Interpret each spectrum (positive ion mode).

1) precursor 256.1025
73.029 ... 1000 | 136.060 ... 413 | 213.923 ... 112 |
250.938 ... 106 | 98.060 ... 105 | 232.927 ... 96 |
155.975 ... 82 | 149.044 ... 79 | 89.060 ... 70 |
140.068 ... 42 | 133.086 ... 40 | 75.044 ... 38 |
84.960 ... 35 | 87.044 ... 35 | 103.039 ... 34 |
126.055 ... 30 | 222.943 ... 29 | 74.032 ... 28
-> Composition C8H18NO8+; not identified further. tR 65 s.
Peak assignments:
73.029 C3H5O2+ loss of C5H13NO6
89.060 C4H9O2+ loss of C4H9NO6
133.086 C6H13O3+ loss of C2H5NO5
149.044 C5H9O5+ loss of C3H9NO3

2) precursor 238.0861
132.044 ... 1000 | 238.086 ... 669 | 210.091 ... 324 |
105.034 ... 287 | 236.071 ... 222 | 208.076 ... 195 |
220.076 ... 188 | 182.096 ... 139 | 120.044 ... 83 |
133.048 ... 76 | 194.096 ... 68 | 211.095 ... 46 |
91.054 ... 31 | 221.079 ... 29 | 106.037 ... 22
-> Composition C15H12NO2+; not identified further. tR 207 s.
Peak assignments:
105.034 C7H5O+ loss of C8H7NO
120.044 C7H6NO+ loss of C8H6O
132.044 C8H6NO+ loss of C7H6O
182.096 C13H12N+ loss of C2O2
194.096 C14H12N+ loss of CO2
208.076 C14H10NO+ loss of CH2O
210.091 C14H12NO+ loss of CO
220.076 C15H10NO+ loss of H2O
238.086 C15H12NO2+ (precursor)

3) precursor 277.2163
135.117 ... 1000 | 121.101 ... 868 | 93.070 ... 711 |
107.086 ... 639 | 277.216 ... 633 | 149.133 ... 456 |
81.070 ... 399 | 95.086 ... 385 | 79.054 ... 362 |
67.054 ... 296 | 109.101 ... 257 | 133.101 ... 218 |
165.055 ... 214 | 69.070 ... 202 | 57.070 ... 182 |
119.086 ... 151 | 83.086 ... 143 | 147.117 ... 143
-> Composition C18H29O2+; not identified further. tR 341 s.
Peak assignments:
57.070 C4H9+
67.054 C5H7+
69.070 C5H9+
79.054 C6H7+ loss of C12H22O2
81.070 C6H9+ loss of C12H20O2
83.086 C6H11+ loss of C12H18O2
93.070 C7H9+ loss of C11H20O2
95.086 C7H11+ loss of C11H18O2
107.086 C8H11+ loss of C10H18O2
109.101 C8H13+ loss of C10H16O2
119.086 C9H11+ loss of C9H18O2
121.101 C9H13+ loss of C9H16O2
133.101 C10H13+ loss of C8H16O2
135.117 C10H15+ loss of C8H14O2
147.117 C11H15+ loss of C7H14O2
149.133 C11H17+ loss of C7H12O2
277.216 C18H29O2+ (precursor)

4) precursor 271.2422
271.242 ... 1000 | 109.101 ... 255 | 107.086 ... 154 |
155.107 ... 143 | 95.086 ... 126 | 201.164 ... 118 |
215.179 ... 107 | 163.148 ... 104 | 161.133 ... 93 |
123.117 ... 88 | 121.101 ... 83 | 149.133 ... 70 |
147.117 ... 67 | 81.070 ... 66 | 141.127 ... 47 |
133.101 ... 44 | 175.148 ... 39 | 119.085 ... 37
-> Composition C20H31+; not identified further. tR 354 s.
Peak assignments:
81.070 C6H9+ loss of C14H22
95.086 C7H11+ loss of C13H20
107.086 C8H11+ loss of C12H20
109.101 C8H13+ loss of C12H18
119.085 C9H11+ loss of C11H20
121.101 C9H13+ loss of C11H18
123.117 C9H15+ loss of C11H16
133.101 C10H13+ loss of C10H18
147.117 C11H15+ loss of C9H16
149.133 C11H17+ loss of C9H14
161.133 C12H17+ loss of C8H14
163.148 C12H19+ loss of C8H12
175.148 C13H19+ loss of C7H12
201.164 C15H21+ loss of C5H10
215.179 C16H23+ loss of C4H8
271.242 C20H31+ (precursor)

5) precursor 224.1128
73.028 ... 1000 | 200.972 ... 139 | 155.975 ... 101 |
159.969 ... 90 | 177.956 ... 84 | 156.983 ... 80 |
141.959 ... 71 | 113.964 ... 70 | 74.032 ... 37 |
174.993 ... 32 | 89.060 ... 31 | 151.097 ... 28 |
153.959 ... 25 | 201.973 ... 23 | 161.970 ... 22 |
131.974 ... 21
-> Ion C8H18NO6+, likely [M+NH4]+ of C8H14O6; structure open. tR 75 s.
Structure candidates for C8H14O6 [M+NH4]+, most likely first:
2-[2-(2-formyloxyethoxy)ethoxy]ethyl formate, O=COCCOCCOCCOC=O 18%
2-[2-(1,3-dioxolan-2-yloxy)ethoxy]-1,3-dioxolane, C1COC(OCCOC2OCCO2)O1 7%
not listed 75%
Peak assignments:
73.028 C3H5O2+ loss of C5H13NO4

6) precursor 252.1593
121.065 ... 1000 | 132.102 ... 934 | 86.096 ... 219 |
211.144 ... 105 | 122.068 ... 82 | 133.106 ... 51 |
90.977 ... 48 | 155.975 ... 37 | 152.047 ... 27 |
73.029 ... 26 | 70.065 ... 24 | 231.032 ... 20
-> Ion C14H22NO3+, likely [M+H]+ of C14H21NO3; structure open. tR 99 s.
Peak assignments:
86.096 C5H12N+ loss of C9H10O3
121.065 C8H9O+ loss of C6H13NO2
132.102 C6H14NO2+ loss of C8H8O

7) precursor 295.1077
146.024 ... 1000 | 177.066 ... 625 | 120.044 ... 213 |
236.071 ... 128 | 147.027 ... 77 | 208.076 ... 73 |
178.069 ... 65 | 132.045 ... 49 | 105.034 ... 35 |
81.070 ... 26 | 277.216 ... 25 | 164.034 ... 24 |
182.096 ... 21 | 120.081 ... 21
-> Level 2: cyclopenin | C17H14N2O3 | [M+H]+ | CN1C(=O)c2ccccc2NC(=O)C12OC2c1ccccc1. tR 275 s.
Peak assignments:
120.044 C7H6NO+ loss of C10H9NO2
120.081 C8H10N+ phenylalanine immonium
132.045 C8H6NO+ loss of C9H9NO2
177.066 C9H9N2O2+ loss of C8H6O
182.096 C13H12N+ loss of C4H3NO3
208.076 C14H10NO+ loss of C3H5NO2
236.071 C15H10NO2+ loss of C2H5NO

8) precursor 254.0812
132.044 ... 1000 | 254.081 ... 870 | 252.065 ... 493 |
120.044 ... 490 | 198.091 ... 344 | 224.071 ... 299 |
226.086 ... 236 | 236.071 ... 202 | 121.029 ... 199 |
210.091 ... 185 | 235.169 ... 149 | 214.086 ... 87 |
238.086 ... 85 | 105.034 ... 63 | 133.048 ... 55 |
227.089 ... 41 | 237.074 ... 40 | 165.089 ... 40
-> Composition C15H12NO3+; not identified further. tR 166 s.
Peak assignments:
105.034 C7H5O+ loss of C8H7NO2
120.044 C7H6NO+ loss of C8H6O2
121.029 C7H5O2+ loss of C8H7NO
132.044 C8H6NO+ loss of C7H6O2
198.091 C13H12NO+ loss of C2O2
210.091 C14H12NO+ loss of CO2
224.071 C14H10NO2+ loss of CH2O
226.086 C14H12NO2+ loss of CO
236.071 C15H10NO2+ loss of H2O
254.081 C15H12NO3+ (precursor)

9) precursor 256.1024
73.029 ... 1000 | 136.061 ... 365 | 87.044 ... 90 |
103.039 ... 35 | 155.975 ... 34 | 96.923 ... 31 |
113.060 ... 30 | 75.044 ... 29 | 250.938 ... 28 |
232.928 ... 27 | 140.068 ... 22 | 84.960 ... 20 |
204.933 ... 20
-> Composition C8H18NO8+; not identified further. tR 52 s.
Peak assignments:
73.029 C3H5O2+ loss of C5H13NO6
87.044 C4H7O2+ loss of C4H11NO6

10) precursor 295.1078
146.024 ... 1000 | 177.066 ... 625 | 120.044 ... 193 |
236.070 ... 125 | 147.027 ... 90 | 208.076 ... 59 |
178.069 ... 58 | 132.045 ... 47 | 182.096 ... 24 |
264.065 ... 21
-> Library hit: cyclopenin; C17H14N2O3; [M+H]+; CN1C(=O)c2ccccc2NC(=O)C12OC2c1ccccc1. tR 219 s.
Peak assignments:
120.044 C7H6NO+ loss of C10H9NO2
132.045 C8H6NO+ loss of C9H9NO2
177.066 C9H9N2O2+ loss of C8H6O
182.096 C13H12N+ loss of C4H3NO3
208.076 C14H10NO+ loss of C3H5NO2
236.070 C15H10NO2+ loss of C2H5NO
264.065 C16H10NO3+ loss of CH5N

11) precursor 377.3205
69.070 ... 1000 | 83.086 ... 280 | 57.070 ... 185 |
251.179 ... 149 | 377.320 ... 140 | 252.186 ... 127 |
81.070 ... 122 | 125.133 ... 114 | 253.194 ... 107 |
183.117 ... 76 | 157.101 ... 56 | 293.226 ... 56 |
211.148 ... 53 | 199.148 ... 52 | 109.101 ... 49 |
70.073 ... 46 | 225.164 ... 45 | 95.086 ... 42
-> Composition C28H41+; not identified further. tR 411 s.
Peak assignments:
57.070 C4H9+
69.070 C5H9+
81.070 C6H9+
83.086 C6H11+
95.086 C7H11+
109.101 C8H13+
125.133 C9H17+
157.101 C12H13+
183.117 C14H15+ loss of C14H26
199.148 C15H19+ loss of C13H22
211.148 C16H19+ loss of C12H22
225.164 C17H21+ loss of C11H20
251.179 C19H23+ loss of C9H18
253.194 C19H25+ loss of C9H16
293.226 C22H29+ loss of C6H12
377.320 C28H41+ (precursor)

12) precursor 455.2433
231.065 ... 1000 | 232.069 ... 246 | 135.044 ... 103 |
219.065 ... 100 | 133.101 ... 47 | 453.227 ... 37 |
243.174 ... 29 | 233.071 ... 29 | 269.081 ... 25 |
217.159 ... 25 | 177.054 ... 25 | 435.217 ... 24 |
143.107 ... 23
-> Ion C27H35O6+, likely [M+H]+ of C27H34O6; structure open. tR 311 s.
Structure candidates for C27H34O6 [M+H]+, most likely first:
3-epiarigsugacin E, COc1ccc(-c2cc3c(c(=O)o2)CC2C(C)(CCC4(O)C(C)(C)C(O)CCC24C)O3)cc1 15%
not listed 85%
Peak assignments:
133.101 C10H13+
135.044 C8H7O2+
219.065 C12H11O4+
231.065 C13H11O4+

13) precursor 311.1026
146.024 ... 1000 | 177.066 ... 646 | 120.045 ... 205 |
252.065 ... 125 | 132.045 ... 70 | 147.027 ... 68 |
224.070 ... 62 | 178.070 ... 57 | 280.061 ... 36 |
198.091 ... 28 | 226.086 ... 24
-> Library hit: Cyclopenol; C17H14N2O4; [M+H]+; CN1C(=O)c2ccccc2NC(=O)C12OC2c1cccc(O)c1. tR 176 s.
Peak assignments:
120.045 C7H6NO+ loss of C10H9NO3
132.045 C8H6NO+ loss of C9H9NO3
177.066 C9H9N2O2+ loss of C8H6O2
198.091 C13H12NO+ loss of C4H3NO3
224.070 C14H10NO2+ loss of C3H5NO2
226.086 C14H12NO2+ loss of C3H3NO2
252.065 C15H10NO3+ loss of C2H5NO
280.061 C16H10NO4+ loss of CH5N

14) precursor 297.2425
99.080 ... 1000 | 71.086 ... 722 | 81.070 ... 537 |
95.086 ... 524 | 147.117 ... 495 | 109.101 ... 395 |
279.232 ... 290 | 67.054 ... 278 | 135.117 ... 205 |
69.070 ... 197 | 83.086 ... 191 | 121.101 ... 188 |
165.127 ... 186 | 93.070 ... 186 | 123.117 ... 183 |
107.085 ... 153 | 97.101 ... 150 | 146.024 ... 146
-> Composition C18H33O3+; not identified further. tR 394 s.
Peak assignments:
67.054 C5H7+
69.070 C5H9+
71.086 C5H11+
81.070 C6H9+
83.086 C6H11+
93.070 C7H9+
95.086 C7H11+
97.101 C7H13+
99.080 C6H11O+ loss of C12H22O2
107.085 C8H11+ loss of C10H22O3
109.101 C8H13+ loss of C10H20O3
121.101 C9H13+ loss of C9H20O3
123.117 C9H15+ loss of C9H18O3
135.117 C10H15+ loss of C8H18O3
147.117 C11H15+ loss of C7H18O3
165.127 C11H17O+ loss of C7H16O2
279.232 C18H31O2+ loss of H2O

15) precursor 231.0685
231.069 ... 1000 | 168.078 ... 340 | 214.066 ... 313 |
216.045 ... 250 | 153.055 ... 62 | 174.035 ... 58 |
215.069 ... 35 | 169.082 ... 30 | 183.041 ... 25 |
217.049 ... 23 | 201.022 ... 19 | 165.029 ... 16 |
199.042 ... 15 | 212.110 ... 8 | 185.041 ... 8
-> Ion C10H15O4S+, likely [M+H]+ of C10H14O4S; structure open. tR 158 s.
Structure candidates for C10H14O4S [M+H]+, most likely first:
1,2,3-trimethoxy-5-methylsulfinylbenzene, COc1cc(S(C)=O)cc(OC)c1OC 14%
COc1cc(OC)c([S+](C)[O-])cc1OC (in silico) 9%
COc1cc([S+](C)[O-])c(C)c(O)c1OC (in silico) 3%
not listed 74%
Peak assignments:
153.055 C8H9O3+ loss of C2H6OS
168.078 C9H12O3+•
199.042 C9H11O3S+ loss of CH4O
201.022 C8H9O4S+ loss of C2H6
214.066 C10H14O3S+•
216.045 C9H12O4S+•
231.069 C10H15O4S+ (precursor)

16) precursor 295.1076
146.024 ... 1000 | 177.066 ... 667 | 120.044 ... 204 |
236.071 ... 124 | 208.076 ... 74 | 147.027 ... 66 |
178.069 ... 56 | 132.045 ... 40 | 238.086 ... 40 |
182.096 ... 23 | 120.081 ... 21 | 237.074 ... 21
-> [M+H]+ of cyclopenin (C17H14N2O3); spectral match. CN1C(=O)c2ccccc2NC(=O)C12OC2c1ccccc1. tR 232 s.
Peak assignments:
120.044 C7H6NO+ loss of C10H9NO2
120.081 C8H10N+ phenylalanine immonium
132.045 C8H6NO+ loss of C9H9NO2
177.066 C9H9N2O2+ loss of C8H6O
182.096 C13H12N+ loss of C4H3NO3
208.076 C14H10NO+ loss of C3H5NO2
236.071 C15H10NO2+ loss of C2H5NO

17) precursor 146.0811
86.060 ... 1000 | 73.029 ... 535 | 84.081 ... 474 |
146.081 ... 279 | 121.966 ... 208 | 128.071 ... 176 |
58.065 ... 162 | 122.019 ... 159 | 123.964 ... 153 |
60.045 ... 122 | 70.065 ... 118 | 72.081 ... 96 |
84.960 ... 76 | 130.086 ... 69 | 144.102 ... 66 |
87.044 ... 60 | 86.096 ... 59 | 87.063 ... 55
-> Composition C6H12NO3+; not identified further. tR 44 s.
Peak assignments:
58.065 C3H8N+ loss of C3H4O3
60.045 C2H6NO+ loss of C4H6O2
70.065 C4H8N+ loss of C2H4O3
72.081 C4H10N+ loss of C2H2O3
73.029 C3H5O2+ loss of C3H7NO
84.081 C5H10N+ loss of CH2O3
86.060 C4H8NO+ loss of C2H4O2
87.044 C4H7O2+ loss of C2H5NO
128.071 C6H10NO2+ loss of H2O
146.081 C6H12NO3+ (precursor)

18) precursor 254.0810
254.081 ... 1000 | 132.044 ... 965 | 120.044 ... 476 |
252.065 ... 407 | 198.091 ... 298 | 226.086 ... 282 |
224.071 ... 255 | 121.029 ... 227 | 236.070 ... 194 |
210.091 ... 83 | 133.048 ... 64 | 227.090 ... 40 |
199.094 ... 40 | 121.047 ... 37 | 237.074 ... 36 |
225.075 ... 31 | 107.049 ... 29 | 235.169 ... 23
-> Ion C15H12NO3+, likely [M+H]+ of C15H11NO3; structure open. tR 153 s.
Structure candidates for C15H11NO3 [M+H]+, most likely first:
3-hydroxy-2-(4-hydroxyphenyl)-1H-quinolin-4-one, O=c1c(O)c(-c2ccc(O)cc2)[nH]c2ccccc12 12%
not listed 88%
Peak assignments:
120.044 C7H6NO+ loss of C8H6O2
121.029 C7H5O2+ loss of C8H7NO
132.044 C8H6NO+ loss of C7H6O2
198.091 C13H12NO+ loss of C2O2
210.091 C14H12NO+ loss of CO2
224.071 C14H10NO2+ loss of CH2O
226.086 C14H12NO2+ loss of CO
236.070 C15H10NO2+ loss of H2O
254.081 C15H12NO3+ (precursor)

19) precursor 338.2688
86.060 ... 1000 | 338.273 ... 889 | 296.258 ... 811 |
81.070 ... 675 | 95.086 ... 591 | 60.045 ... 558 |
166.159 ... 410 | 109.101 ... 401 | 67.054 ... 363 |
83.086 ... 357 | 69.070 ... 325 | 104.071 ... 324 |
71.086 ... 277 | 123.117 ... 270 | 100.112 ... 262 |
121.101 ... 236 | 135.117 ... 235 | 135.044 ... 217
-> No annotation. tR 409 s.

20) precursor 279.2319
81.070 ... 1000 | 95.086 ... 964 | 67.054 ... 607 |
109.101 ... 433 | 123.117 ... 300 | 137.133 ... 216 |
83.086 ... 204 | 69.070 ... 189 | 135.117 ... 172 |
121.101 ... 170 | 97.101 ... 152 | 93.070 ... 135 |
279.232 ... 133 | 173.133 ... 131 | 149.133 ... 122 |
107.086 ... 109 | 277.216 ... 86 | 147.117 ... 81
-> Composition C18H31O2+; not identified further. Likely class: Fatty Acyls. tR 374 s.
Peak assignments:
67.054 C5H7+
69.070 C5H9+
81.070 C6H9+ loss of C12H22O2
83.086 C6H11+ loss of C12H20O2
93.070 C7H9+ loss of C11H22O2
95.086 C7H11+ loss of C11H20O2
97.101 C7H13+ loss of C11H18O2
107.086 C8H11+ loss of C10H20O2
109.101 C8H13+ loss of C10H18O2
121.101 C9H13+ loss of C9H18O2
123.117 C9H15+ loss of C9H16O2
135.117 C10H15+ loss of C8H16O2
137.133 C10H17+ loss of C8H14O2
147.117 C11H15+ loss of C7H16O2
149.133 C11H17+ loss of C7H14O2
279.232 C18H31O2+ (precursor)

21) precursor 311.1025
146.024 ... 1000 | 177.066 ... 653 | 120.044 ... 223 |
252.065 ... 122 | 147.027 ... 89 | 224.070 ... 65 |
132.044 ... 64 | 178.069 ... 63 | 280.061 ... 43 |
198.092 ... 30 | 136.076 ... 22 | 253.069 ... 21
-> Level 2: Cyclopenol | C17H14N2O4 | [M+H]+ | CN1C(=O)c2ccccc2NC(=O)C12OC2c1cccc(O)c1. tR 163 s.
Peak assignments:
120.044 C7H6NO+ loss of C10H9NO3
132.044 C8H6NO+ loss of C9H9NO3
136.076 C8H10NO+ loss of C9H5NO3
177.066 C9H9N2O2+ loss of C8H6O2
198.092 C13H12NO+ loss of C4H3NO3
224.070 C14H10NO2+ loss of C3H5NO2
252.065 C15H10NO3+ loss of C2H5NO
280.061 C16H10NO4+ loss of CH5N

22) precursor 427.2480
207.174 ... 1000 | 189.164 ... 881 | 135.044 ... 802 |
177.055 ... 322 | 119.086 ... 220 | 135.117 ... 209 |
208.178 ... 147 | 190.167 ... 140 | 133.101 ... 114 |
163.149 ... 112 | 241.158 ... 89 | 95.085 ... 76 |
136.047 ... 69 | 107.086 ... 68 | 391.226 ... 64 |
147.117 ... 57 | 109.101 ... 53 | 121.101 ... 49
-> Ion formula probably C26H35O5+. tR 323 s.
Peak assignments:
95.085 C7H11+
107.086 C8H11+
109.101 C8H13+
119.086 C9H11+
121.101 C9H13+
133.101 C10H13+
135.044 C8H7O2+
135.117 C10H15+
147.117 C11H15+
163.149 C12H19+
177.055 C10H9O3+
189.164 C14H21+
207.174 C14H23O+
241.158 C17H21O+ loss of C9H14O4
391.226 C26H31O3+ loss of 2 H2O

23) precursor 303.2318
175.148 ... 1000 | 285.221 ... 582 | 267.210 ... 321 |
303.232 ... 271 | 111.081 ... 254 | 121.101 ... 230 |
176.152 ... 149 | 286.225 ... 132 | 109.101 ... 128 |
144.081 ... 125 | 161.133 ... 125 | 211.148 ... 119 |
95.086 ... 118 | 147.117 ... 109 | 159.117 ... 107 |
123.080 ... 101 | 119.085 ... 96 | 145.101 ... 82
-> Composition C20H31O2+; not identified further. tR 323 s.
Peak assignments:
95.086 C7H11+
109.101 C8H13+ loss of C12H18O2
111.081 C7H11O+ loss of C13H20O
119.085 C9H11+ loss of C11H20O2
121.101 C9H13+ loss of C11H18O2
123.080 C8H11O+ loss of C12H20O
145.101 C11H13+ loss of C9H18O2
147.117 C11H15+ loss of C9H16O2
159.117 C12H15+ loss of C8H16O2
161.133 C12H17+ loss of C8H14O2
175.148 C13H19+ loss of C7H12O2
267.210 C20H27+ loss of 2 H2O
285.221 C20H29O+ loss of H2O
303.232 C20H31O2+ (precursor)

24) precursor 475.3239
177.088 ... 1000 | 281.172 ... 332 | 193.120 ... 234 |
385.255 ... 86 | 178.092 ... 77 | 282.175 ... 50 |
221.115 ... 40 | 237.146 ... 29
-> No annotation. tR 384 s.

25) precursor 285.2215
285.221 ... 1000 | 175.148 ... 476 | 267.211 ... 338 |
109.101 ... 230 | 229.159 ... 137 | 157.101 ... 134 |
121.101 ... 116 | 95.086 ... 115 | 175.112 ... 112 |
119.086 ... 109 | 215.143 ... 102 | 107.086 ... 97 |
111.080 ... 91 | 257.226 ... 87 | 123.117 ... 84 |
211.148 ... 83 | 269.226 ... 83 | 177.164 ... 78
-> Composition C20H29O+; not identified further. tR 389 s.
Peak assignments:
95.086 C7H11+ loss of C13H18O
107.086 C8H11+ loss of C12H18O
109.101 C8H13+ loss of C12H16O
111.080 C7H11O+ loss of C13H18
119.086 C9H11+ loss of C11H18O
121.101 C9H13+ loss of C11H16O
123.117 C9H15+ loss of C11H14O
157.101 C12H13+ loss of C8H16O
175.112 C12H15O+ loss of C8H14
175.148 C13H19+ loss of C7H10O
177.164 C13H21+ loss of C7H8O
211.148 C16H19+ loss of C4H10O
215.143 C15H19O+ loss of C5H10
229.159 C16H21O+ loss of C4H8
257.226 C19H29+ loss of CO
267.211 C20H27+ loss of H2O
285.221 C20H29O+ (precursor)

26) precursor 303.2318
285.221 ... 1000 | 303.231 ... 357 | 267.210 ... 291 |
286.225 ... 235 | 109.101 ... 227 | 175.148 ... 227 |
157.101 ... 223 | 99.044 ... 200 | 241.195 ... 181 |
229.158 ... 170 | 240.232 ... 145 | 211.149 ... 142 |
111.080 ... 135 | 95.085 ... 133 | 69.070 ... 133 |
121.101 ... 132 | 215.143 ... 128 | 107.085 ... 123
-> Composition C20H31O2+; not identified further. tR 396 s.
Structure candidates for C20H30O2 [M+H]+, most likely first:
Methyltestosterone, CC12CCC(=O)C=C1CCC1C2CCC2(C)C1CCC2(C)O 15%
Norethandrolone, CCC1(O)CCC2C3CCC4=CC(=O)CCC4C3CCC21C 4%
CC1CCC2CC3C4(C)CC(=O)C4=C(CO)CCC13C2(C)C 3%
11-hydroxy-9-harzien-3-one, CC1=C2C(O)CC2(C)C2CC3C(=O)CC(C)C2(CC1)C3(C)C 3%
not listed 75%
Peak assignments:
69.070 C5H9+
95.085 C7H11+
99.044 C5H7O2+
107.085 C8H11+ loss of C12H20O2
109.101 C8H13+ loss of C12H18O2
111.080 C7H11O+ loss of C13H20O
121.101 C9H13+ loss of C11H18O2
157.101 C12H13+ loss of C8H18O2
175.148 C13H19+ loss of C7H12O2
215.143 C15H19O+ loss of C5H12O
229.158 C16H21O+ loss of C4H10O
241.195 C18H25+ loss of C2H6O2
267.210 C20H27+ loss of 2 H2O
285.221 C20H29O+ loss of H2O
303.231 C20H31O2+ (precursor)

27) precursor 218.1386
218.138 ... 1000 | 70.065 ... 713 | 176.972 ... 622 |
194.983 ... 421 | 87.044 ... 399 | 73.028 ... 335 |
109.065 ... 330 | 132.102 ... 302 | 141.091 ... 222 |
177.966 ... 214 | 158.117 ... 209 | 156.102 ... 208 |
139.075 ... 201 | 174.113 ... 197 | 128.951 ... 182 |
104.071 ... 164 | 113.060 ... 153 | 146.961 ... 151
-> Composition C10H20NO4+; not identified further. tR 55 s.
Peak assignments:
70.065 C4H8N+ loss of C6H12O4
73.028 C3H5O2+ loss of C7H15NO2
87.044 C4H7O2+ loss of C6H13NO2
104.071 C4H10NO2+ loss of C6H10O2
109.065 C7H9O+ loss of C3H11NO3
113.060 C6H9O2+ loss of C4H11NO2
132.102 C6H14NO2+ loss of C4H6O2
139.075 C8H11O2+ loss of C2H9NO2
141.091 C8H13O2+ loss of C2H7NO2
156.102 C8H14NO2+ loss of C2H6O2
158.117 C8H16NO2+ loss of C2H4O2
174.113 C8H16NO3+ loss of C2H4O
218.138 C10H20NO4+ (precursor)

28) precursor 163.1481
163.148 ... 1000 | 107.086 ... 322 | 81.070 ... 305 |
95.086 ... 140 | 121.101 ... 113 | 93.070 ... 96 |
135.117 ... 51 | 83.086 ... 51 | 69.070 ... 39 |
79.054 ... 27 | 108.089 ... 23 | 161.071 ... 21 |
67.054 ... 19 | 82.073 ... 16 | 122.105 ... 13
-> Composition C12H19+; not identified further. tR 291 s.
Peak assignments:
67.054 C5H7+ loss of C7H12
69.070 C5H9+ loss of C7H10
79.054 C6H7+ loss of C6H12
81.070 C6H9+ loss of C6H10
83.086 C6H11+ loss of C6H8
93.070 C7H9+ loss of C5H10
95.086 C7H11+ loss of C5H8
107.086 C8H11+ loss of C4H8
121.101 C9H13+ loss of C3H6
135.117 C10H15+ loss of C2H4
163.148 C12H19+ (precursor)

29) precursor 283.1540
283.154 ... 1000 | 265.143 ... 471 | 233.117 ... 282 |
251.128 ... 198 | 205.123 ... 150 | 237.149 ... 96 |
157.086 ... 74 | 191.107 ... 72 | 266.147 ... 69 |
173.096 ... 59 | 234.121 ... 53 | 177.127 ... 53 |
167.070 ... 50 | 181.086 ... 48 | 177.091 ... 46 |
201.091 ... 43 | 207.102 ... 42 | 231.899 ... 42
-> Composition C15H23O5+; not identified further. tR 125 s.
Peak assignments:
157.086 C8H13O3+ loss of C7H10O2
167.070 C9H11O3+ loss of C6H12O2
173.096 C12H13O+ loss of C3H10O4
177.091 C11H13O2+ loss of C4H10O3
177.127 C12H17O+ loss of C3H6O4
181.086 C10H13O3+ loss of C5H10O2
191.107 C12H15O2+ loss of C3H8O3
201.091 C13H13O2+ loss of C2H10O3
205.123 C13H17O2+ loss of C2H6O3
207.102 C12H15O3+ loss of C3H8O2
233.117 C14H17O3+ loss of CH6O2
237.149 C14H21O3+ loss of CH2O2
251.128 C14H19O4+ loss of CH4O
265.143 C15H21O4+ loss of H2O
283.154 C15H23O5+ (precursor)

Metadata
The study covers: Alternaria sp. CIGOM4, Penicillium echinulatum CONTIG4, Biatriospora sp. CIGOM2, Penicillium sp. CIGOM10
Acquired on: Q Exactive Plus
This injection: material: rice culture organic extract
Dataset: CIGOM SELECTED 15 g 20210726 MASSIVE
